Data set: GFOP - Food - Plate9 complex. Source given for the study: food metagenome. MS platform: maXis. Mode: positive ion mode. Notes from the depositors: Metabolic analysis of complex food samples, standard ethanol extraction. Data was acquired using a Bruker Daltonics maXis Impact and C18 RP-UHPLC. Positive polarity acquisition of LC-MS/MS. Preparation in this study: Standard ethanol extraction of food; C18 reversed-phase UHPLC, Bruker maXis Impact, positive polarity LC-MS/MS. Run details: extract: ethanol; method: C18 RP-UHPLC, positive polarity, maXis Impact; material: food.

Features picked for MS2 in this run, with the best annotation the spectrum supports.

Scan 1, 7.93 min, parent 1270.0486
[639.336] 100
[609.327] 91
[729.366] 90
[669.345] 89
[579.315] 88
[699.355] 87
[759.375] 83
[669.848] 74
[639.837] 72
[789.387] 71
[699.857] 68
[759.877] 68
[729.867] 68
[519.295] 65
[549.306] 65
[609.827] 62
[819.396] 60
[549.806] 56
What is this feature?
No confident match or formula.

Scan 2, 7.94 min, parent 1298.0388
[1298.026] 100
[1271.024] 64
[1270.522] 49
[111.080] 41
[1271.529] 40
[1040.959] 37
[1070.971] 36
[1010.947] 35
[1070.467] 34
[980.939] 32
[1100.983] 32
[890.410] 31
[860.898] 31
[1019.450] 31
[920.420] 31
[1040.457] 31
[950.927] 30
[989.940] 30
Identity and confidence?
No confident match or formula.

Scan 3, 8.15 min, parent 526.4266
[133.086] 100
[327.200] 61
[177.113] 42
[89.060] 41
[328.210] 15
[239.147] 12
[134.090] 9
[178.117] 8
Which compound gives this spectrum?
Likely formula C27H56O8 ([M+NH4]+, ion C27H60NO8+). Class: Organooxygen compounds.
Assigned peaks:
m/z 327.200 C14H31O8+
Structure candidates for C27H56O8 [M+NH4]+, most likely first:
CCCCCCCCCCCCCOCCOCCOCCOCCOCCOCCOCCO, p=19%
CCCCCCCCCCCC(C)OCCOCCOCCOCCOCCOCCOCCO (in silico), p=10%
none of these, p=71%

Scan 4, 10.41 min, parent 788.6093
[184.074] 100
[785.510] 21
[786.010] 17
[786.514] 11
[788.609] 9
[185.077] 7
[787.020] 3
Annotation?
Likely formula C44H86NO8P ([M+H]+, ion C44H87NO8P+).
Assigned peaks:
m/z 184.074 C5H15NO4P+

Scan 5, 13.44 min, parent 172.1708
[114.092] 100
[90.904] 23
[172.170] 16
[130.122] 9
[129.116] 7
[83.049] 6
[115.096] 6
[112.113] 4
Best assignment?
Likely formula C10H21NO ([M+H]+, ion C10H22NO+).
Assigned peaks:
m/z 83.049 C5H7O+
m/z 114.092 C6H12NO+
m/z 130.122 C7H16NO+
m/z 172.170 C10H22NO+ precursor
Structure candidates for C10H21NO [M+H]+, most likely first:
WS-23, CNC(=O)C(C)(C(C)C)C(C)C, p=26%
none of these, p=74%

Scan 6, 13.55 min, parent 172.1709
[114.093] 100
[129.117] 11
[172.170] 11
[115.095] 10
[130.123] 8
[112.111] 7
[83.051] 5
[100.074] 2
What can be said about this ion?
Likely formula C10H21NO ([M+H]+, ion C10H22NO+).
Assigned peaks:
m/z 83.051 C5H7O+
m/z 114.093 C6H12NO+
m/z 130.123 C7H16NO+
m/z 172.170 C10H22NO+ precursor
Structure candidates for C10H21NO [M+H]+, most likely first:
WS-23, CNC(=O)C(C)(C(C)C)C(C)C, p=26%
none of these, p=74%
